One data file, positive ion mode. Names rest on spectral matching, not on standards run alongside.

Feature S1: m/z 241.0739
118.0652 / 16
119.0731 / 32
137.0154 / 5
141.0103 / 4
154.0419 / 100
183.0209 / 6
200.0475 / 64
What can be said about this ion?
Ion formula C11H14ClN2O2+; adduct and structure open. Class: Carboxylic acids and derivatives. Confidence 0.99. RT 6.7 min.
Fragment ions: m/z 200.0475 C9H11ClNO2+ (C2H3N lost); m/z 183.0209 C9H8ClO2+ (C2H6N2 lost); m/z 154.0419 C8H9ClN+ (C3H5NO2 lost); m/z 141.0103 C7H6ClO+ (C4H8N2O lost); m/z 137.0154 C8H6Cl+ (C3H8N2O2 lost); m/z 119.0731 C8H9N+•; m/z 118.0652 C8H8N+ (C3H6ClNO2 lost)

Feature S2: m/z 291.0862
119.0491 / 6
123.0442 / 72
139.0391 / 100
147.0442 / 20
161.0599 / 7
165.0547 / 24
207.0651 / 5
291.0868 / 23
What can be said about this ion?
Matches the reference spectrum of epicatechin. Formula C15H14O6, ion [M+H]+, structure c1(O)ccc(C2Oc3cc(O)cc(O)c3CC2O)cc1O. Ambiguous: 3`,4,4`,5,7-Pentahydroxyflavan (Oc1cc(O)c2c(c1)OC(c1ccc(O)c(O)c1)CC2O) fits too. RT 7.9 min.
Fragment ions: m/z 291.0868 precursor; m/z 207.0651 C11H11O4+ (C4H4O2 lost); m/z 165.0547 C9H9O3+ (C6H6O3 lost); m/z 161.0599 C10H9O2+ (C5H6O4 lost); m/z 147.0442 C9H7O2+ (C6H8O4 lost); m/z 139.0391 C7H7O3+ (C8H8O3 lost); m/z 123.0442 C7H7O2+ (C8H8O4 lost); m/z 119.0491 C8H7O+ (C7H8O5 lost)

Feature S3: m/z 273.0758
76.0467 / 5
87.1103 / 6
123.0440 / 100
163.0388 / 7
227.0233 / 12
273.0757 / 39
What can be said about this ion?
Ion formula C15H13O5+; adduct and structure open. Confidence 0.94. RT 7.9 min.
Fragment ions: m/z 273.0757 precursor; m/z 163.0388 C9H7O3+ (C6H6O2 lost); m/z 123.0440 C7H7O2+ (C8H6O3 lost)

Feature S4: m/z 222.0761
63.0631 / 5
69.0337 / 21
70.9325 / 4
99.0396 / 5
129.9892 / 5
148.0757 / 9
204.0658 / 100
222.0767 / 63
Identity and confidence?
Likely formula C11H11NO4 ([M+H]+, ion C11H12NO4+). Confidence 0.94. RT 8.2 min.
Structure candidates for C11H11NO4 [M+H]+, most likely first: 2-hydroxy-5-(2-methylprop-2-enoylamino)benzoic acid, C=C(C)C(=O)Nc1ccc(O)c(C(=O)O)c1, p=16%; O=C1CCCNc2cc(C(=O)O)ccc2O1, p=5%; 5-[[(E)-but-2-enoyl]amino]-2-hydroxybenzoic acid, CC=CC(=O)Nc1ccc(O)c(C(=O)O)c1, p=4%; other, p=75%
Fragment ions: m/z 222.0767 precursor; m/z 204.0658 C11H10NO3+ (H2O lost); m/z 148.0757 C9H10NO+ (C2H2O3 lost); m/z 69.0337 C4H5O+ (C7H7NO3 lost)

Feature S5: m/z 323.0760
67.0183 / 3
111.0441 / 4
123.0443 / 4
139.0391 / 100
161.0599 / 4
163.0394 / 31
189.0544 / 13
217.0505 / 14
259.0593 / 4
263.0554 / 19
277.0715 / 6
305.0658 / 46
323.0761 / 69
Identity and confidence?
Likely formula C15H14O8 ([M+H]+, ion C15H15O8+). Class: Benzopyrans. Confidence 0.98. RT 8.6 min.
Structure candidates for C15H14O8 [M+H]+, most likely first: O=C(O)CC1OC(=O)C=C1C1Oc2cc(O)cc(O)c2CC1O, p=9%; O=C1C=C(C2Oc3cc(O)cc(O)c3CC2O)CC(C(=O)O)O1, p=9%; O=C(O)CC12OC(=O)CC1OC1Cc3c(O)cc(O)cc3OC12, p=9%; 2-(3,4-dihydroxyphenyl)-4H-chromene-2,3,3,5,7-pentol, Oc1cc(O)c2c(c1)OC(O)(c1ccc(O)c(O)c1)C(O)(O)C2, p=4%; Leucodelphinidin, Oc1cc(O)c2c(c1)OC(c1cc(O)c(O)c(O)c1)C(O)C2O, p=3%; other, p=66%
Fragment ions: m/z 323.0761 precursor; m/z 305.0658 C15H13O7+ (H2O lost); m/z 277.0715 C14H13O6+ (CH2O2 lost); m/z 263.0554 C13H11O6+ (C2H4O2 lost); m/z 217.0505 C12H9O4+ (C3H6O4 lost); m/z 189.0544 C11H9O3+ (C4H6O5 lost); m/z 163.0394 C9H7O3+ (C6H8O5 lost); m/z 139.0391 C7H7O3+ (C8H8O5 lost)

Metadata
Sample origin: Camellia sinensis
Mass spectrometer: Thermo Q-Exactive Focus
Material: dark tea leaves
Factory: Yunnan Menghai Tea Factory
Treatment: Pu-erh tea
Time: 2 years storage
Title: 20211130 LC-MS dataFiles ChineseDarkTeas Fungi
Tags: Chinese dark teas, fungi
